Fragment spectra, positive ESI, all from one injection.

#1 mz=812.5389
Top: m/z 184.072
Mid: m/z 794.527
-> Ion formula C44H79NO10P+; adduct and structure open. Estimated probability 0.97. Retention 5.2 min. Energy setting: 27.
Peaks:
- 794.527 C44H77NO9P+
- 184.072 C5H15NO4P+

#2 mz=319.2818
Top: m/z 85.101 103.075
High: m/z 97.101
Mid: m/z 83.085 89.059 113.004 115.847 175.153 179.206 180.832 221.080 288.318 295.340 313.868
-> Likely formula C18H38O4 ([M+H]+, ion C18H39O4+). Estimated probability 0.93. Retention 5.0 min. Energy setting: 27.
Possible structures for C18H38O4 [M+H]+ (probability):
- 0.11 1-[2-[2-(2-methoxyethoxy)ethoxy]ethoxy]undecane, CCCCCCCCCCCOCCOCCOCCOC
- 0.89 other
Peaks:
- 103.075 C5H11O2+
- 97.101 C7H13+
- 85.101 C6H13+
- 83.085 C6H11+

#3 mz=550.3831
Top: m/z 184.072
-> Lipid LPC 20:1 (C28H56NO7P, [M+H]+); chains and positions are not fixed. Estimated probability 0.92. Retention 5.2 min. Energy setting: 27.
Peaks:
- 184.072 C5H15NO4P+

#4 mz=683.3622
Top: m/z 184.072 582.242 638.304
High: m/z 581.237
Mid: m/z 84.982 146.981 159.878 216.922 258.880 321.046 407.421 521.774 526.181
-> Unknown. Retention 5.1 min. Energy setting: 27.

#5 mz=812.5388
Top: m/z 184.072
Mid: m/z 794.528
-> Ion formula C44H79NO10P+; adduct and structure open. Estimated probability 0.97. Retention 5.3 min. Energy setting: 27.
Peaks:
- 794.528 C44H77NO9P+
- 184.072 C5H15NO4P+

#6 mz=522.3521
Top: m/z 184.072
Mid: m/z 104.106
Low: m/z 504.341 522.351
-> Ion formula C26H53NO7P+; adduct and structure open. Likely class: Glycerophospholipids. Estimated probability 1.00. Retention 5.2 min. Energy setting: 27.
Peaks:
- 522.351 C26H53NO7P+ precursor
- 184.072 C5H15NO4P+
- 104.106 C5H14NO+

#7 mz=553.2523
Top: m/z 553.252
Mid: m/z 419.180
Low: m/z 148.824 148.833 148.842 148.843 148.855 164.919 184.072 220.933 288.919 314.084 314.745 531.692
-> Unassigned. Retention 5.3 min. Energy setting: 27.

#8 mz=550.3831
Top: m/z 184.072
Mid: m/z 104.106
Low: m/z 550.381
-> Lipid LPC 20:1 (C28H56NO7P, [M+H]+); chains and positions are not fixed. Estimated probability 0.94. Retention 5.3 min. Energy setting: 27.
Peaks:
- 550.381 C28H57NO7P+ precursor
- 184.072 C5H15NO4P+
- 104.106 C5H14NO+

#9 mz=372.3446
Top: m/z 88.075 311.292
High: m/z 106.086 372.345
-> Likely formula C22H45NO3 ([M+H]+, ion C22H46NO3+). Estimated probability 1.00. Retention 5.3 min. Energy setting: 27.
Possible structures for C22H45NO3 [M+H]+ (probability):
- 0.19 2-(2-hydroxyethylamino)ethyl octadecanoate, CCCCCCCCCCCCCCCCCC(=O)OCCNCCO
- 0.16 N,N-bis(2-hydroxyethyl)octadecanamide, CCCCCCCCCCCCCCCCCC(=O)N(CCO)CCO
- 0.65 other
Peaks:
- 372.345 C22H46NO3+ precursor
- 311.292 C20H39O2+
- 106.086 C4H12NO2+
- 88.075 C4H10NO+

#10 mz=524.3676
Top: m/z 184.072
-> Ion formula C26H55NO7P+; adduct and structure open. Estimated probability 1.00. Retention 5.0 min. Energy setting: 27.
Peaks:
- 184.072 C5H15NO4P+

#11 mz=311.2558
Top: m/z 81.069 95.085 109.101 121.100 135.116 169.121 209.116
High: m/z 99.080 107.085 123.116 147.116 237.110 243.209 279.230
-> Ion formula C19H35O3+; adduct and structure open. Estimated probability 0.99. Retention 5.2 min. Energy setting: 27.
Peaks:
- 279.230 C18H31O2+
- 243.209 C18H27+
- 169.121 C10H17O2+
- 147.116 C11H15+
- 135.116 C10H15+
- 123.116 C9H15+
- 121.100 C9H13+
- 109.101 C8H13+
- 107.085 C8H11+
- 99.080 C6H11O+
- 95.085 C7H11+
- 81.069 C6H9+

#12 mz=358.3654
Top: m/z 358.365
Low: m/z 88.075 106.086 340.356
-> Ion formula C22H48NO2+; adduct and structure open. Estimated probability 1.00. Retention 5.2 min. Energy setting: 27.
Peaks:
- 358.365 C22H48NO2+ precursor
- 340.356 C22H46NO+

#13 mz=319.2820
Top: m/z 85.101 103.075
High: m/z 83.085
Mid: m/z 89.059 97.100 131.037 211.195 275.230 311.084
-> Likely formula C18H38O4 ([M+H]+, ion C18H39O4+). Estimated probability 0.95. Retention 5.3 min. Energy setting: 27.
Possible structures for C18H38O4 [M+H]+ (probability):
- 0.11 1-[2-[2-(2-methoxyethoxy)ethoxy]ethoxy]undecane, CCCCCCCCCCCOCCOCCOCCOC
- 0.89 other
Peaks:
- 103.075 C5H11O2+
- 97.100 C7H13+
- 85.101 C6H13+
- 83.085 C6H11+

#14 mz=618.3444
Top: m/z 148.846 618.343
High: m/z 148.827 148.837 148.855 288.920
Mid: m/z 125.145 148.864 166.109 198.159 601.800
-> Unassigned. Retention 5.3 min. Energy setting: 27.

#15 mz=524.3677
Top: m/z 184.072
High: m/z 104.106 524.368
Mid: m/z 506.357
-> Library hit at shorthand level: LPC 18:0 | C26H54NO7P | [M+H]+. The spectrum gives chain length, not branching or attachment site. Retention 5.1 min. Energy setting: 27.
Peaks:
- 524.368 C26H55NO7P+ precursor
- 506.357 C26H53NO6P+
- 184.072 C5H15NO4P+
- 104.106 C5H14NO+

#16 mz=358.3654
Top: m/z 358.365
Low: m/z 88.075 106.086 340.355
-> Ion formula C22H48NO2+; adduct and structure open. Estimated probability 1.00. Retention 5.0 min. Energy setting: 27.
Peaks:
- 358.365 C22H48NO2+ precursor
- 340.355 C22H46NO+

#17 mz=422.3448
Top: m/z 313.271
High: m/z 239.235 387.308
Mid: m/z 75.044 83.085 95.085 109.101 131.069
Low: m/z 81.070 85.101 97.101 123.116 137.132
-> Likely formula C22H44O6 ([M+NH4]+, ion C22H48NO6+). Estimated probability 1.00. Retention 5.1 min. Energy setting: 27.
Possible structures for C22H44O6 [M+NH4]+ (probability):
- 0.44 [3-(2,3-dihydroxypropoxy)-2-hydroxypropyl] hexadecanoate, CCCCCCCCCCCCCCCC(=O)OCC(O)COCC(O)CO
- 0.05 CC(C)CCCCCCCCCCCCC(=O)OCC(O)COCC(O)CO
- 0.04 [2-(2,3-dihydroxypropoxy)-3-hydroxypropyl] hexadecanoate, CCCCCCCCCCCCCCCC(=O)OCC(CO)OCC(O)CO
- 0.03 CCCCCCCCCCCCCCCC(=O)OC(CO)COCC(O)CO (in silico)
- 0.44 other
Peaks:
- 387.308 C22H43O5+
- 313.271 C19H37O3+
- 137.132 C10H17+
- 131.069 C6H11O3+
- 123.116 C9H15+
- 109.101 C8H13+
- 95.085 C7H11+
- 83.085 C6H11+
- 81.070 C6H9+
- 75.044 C3H7O2+

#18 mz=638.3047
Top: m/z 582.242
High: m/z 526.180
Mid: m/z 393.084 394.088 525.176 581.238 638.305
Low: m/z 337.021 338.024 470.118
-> Unknown. Retention 5.1 min. Energy setting: 27.

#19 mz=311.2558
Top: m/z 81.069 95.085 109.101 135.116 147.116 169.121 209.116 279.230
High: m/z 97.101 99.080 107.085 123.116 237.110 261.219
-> Ion formula C19H35O3+; adduct and structure open. Estimated probability 0.99. Retention 5.1 min. Energy setting: 27.
Peaks:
- 279.230 C18H31O2+
- 261.219 C18H29O+
- 169.121 C10H17O2+
- 147.116 C11H15+
- 135.116 C10H15+
- 123.116 C9H15+
- 109.101 C8H13+
- 107.085 C8H11+
- 99.080 C6H11O+
- 97.101 C7H13+
- 95.085 C7H11+
- 81.069 C6H9+

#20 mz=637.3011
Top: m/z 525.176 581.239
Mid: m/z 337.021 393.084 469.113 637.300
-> Unknown. Retention 5.2 min. Energy setting: 27.

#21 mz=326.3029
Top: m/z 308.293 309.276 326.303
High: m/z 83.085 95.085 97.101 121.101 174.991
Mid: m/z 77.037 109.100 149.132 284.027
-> Lipid NAE 18:1 (C20H39NO2, [M+H]+); chains and positions are not fixed. Estimated probability 0.93. Retention 5.4 min. Energy setting: 27.
Peaks:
- 326.303 C20H40NO2+ precursor
- 309.276 C20H37O2+
- 308.293 C20H38NO+
- 149.132 C11H17+
- 121.101 C9H13+
- 109.100 C8H13+
- 97.101 C7H13+
- 95.085 C7H11+
- 83.085 C6H11+

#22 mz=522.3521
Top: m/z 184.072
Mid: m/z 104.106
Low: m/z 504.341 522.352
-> Ion formula C26H53NO7P+; adduct and structure open. Estimated probability 1.00. Retention 5.0 min. Energy setting: 27.
Peaks:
- 522.352 C26H53NO7P+ precursor
- 184.072 C5H15NO4P+
- 104.106 C5H14NO+

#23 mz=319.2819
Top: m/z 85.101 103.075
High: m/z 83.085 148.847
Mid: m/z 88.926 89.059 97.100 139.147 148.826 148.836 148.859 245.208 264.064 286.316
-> Likely formula C18H38O4 ([M+H]+, ion C18H39O4+). Estimated probability 0.93. Retention 5.2 min. Energy setting: 27.
Possible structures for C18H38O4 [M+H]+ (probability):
- 0.11 1-[2-[2-(2-methoxyethoxy)ethoxy]ethoxy]undecane, CCCCCCCCCCCOCCOCCOCCOC
- 0.89 other
Peaks:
- 245.208 C14H29O3+
- 139.147 C10H19+
- 103.075 C5H11O2+
- 97.100 C7H13+
- 85.101 C6H13+
- 83.085 C6H11+

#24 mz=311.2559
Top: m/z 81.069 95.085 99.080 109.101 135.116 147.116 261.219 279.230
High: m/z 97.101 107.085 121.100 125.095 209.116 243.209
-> Ion formula C19H35O3+; adduct and structure open. Estimated probability 1.00. Retention 4.9 min. Energy setting: 27.
Peaks:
- 279.230 C18H31O2+
- 261.219 C18H29O+
- 243.209 C18H27+
- 147.116 C11H15+
- 135.116 C10H15+
- 125.095 C8H13O+
- 121.100 C9H13+
- 109.101 C8H13+
- 107.085 C8H11+
- 99.080 C6H11O+
- 97.101 C7H13+
- 95.085 C7H11+
- 81.069 C6H9+

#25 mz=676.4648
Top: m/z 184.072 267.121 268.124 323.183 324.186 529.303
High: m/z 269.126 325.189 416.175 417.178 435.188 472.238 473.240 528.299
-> No annotation. Retention 5.0 min. Energy setting: 27.

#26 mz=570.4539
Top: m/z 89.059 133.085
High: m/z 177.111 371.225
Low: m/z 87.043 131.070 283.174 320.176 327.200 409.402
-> Likely formula C29H60O9 ([M+NH4]+, ion C29H64NO9+). Estimated probability 0.95. Retention 5.2 min. Energy setting: 27.
Possible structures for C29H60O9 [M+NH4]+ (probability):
- 0.26 CCCCCCCCCCCC(C)OCCOCCOCCOCCOCCOCCOCCOCCO
- 0.14 CCCCCCCCCCCCCOCCOCCOCCOCCOCCOCCOCCOCCO
- 0.04 CCCCCCCCCCC(CC)OCCOCCOCCOCCOCCOCCOCCOCCO (in silico)
- 0.03 CCCCCCC(CCCCCC)OCCOCCOCCOCCOCCOCCOCCOCCO (in silico)
- 0.53 other
Peaks:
- 409.402 C27H53O2+
- 371.225 C16H35O9+
- 327.200 C14H31O8+
- 283.174 C12H27O7+
- 177.111 C8H17O4+
- 133.085 C6H13O3+
- 89.059 C4H9O2+
- 87.043 C4H7O2+

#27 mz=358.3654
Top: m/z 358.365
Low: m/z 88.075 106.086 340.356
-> Ion formula C22H48NO2+; adduct and structure open. Estimated probability 1.00. Retention 5.3 min. Energy setting: 27.
Peaks:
- 358.365 C22H48NO2+ precursor
- 340.356 C22H46NO+

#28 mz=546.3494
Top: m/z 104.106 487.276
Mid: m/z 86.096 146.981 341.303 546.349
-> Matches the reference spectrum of LPC 18:0: C26H54NO7P, ion [M+Na]+. The spectrum gives chain length, not branching or attachment site. Retention 5.3 min. Energy setting: 27.
Peaks:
- 546.349 C26H54NNaO7P+ precursor
- 487.276 C23H45NaO7P+
- 341.303 C21H41O3+
- 146.981 C2H5NaO4P+
- 104.106 C5H14NO+

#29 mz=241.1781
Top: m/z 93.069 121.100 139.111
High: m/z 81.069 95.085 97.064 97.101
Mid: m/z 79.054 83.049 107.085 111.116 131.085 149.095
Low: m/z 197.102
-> Level 3: related to the [M+H-H2O]+ ion of 10-Methoxy-10-oxodecanoic acid, COC(=O)CCCCCCCCC(=O)O, with +C3H6 (+42.0470 Da). That gives C14H25O3+. Reads as C3H6 more (longer chain). Treat the relationship as a lead only. Retention 4.9 min. Energy setting: 27.
Peaks:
- 139.111 C9H15O+
- 131.085 C10H11+
- 121.100 C9H13+
- 111.116 C8H15+
- 107.085 C8H11+
- 97.101 C7H13+
- 97.064 C6H9O+
- 95.085 C7H11+
- 93.069 C7H9+
- 83.049 C5H7O+
- 81.069 C6H9+
- 79.054 C6H7+

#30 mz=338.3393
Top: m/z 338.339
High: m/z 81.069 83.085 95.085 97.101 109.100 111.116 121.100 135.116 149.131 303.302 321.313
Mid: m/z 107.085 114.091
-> Ion formula C22H44NO+; adduct and structure open. Estimated probability 1.00. Retention 5.3 min. Energy setting: 27.
Peaks:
- 338.339 C22H44NO+ precursor
- 321.313 C22H41O+
- 303.302 C22H39+
- 149.131 C11H17+
- 135.116 C10H15+
- 121.100 C9H13+
- 114.091 C6H12NO+
- 111.116 C8H15+
- 109.100 C8H13+
- 107.085 C8H11+
- 97.101 C7H13+
- 95.085 C7H11+
- 83.085 C6H11+
- 81.069 C6H9+

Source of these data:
Sample origin: Helicoverpa armigera
Instrument: Thermo Fusion Tribrid Orbitrap
Medium: artificial diet
Material: whole larvae
Treatment: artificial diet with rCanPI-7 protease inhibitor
Time: early response (0.5-6 h)
Method: positive mode
Run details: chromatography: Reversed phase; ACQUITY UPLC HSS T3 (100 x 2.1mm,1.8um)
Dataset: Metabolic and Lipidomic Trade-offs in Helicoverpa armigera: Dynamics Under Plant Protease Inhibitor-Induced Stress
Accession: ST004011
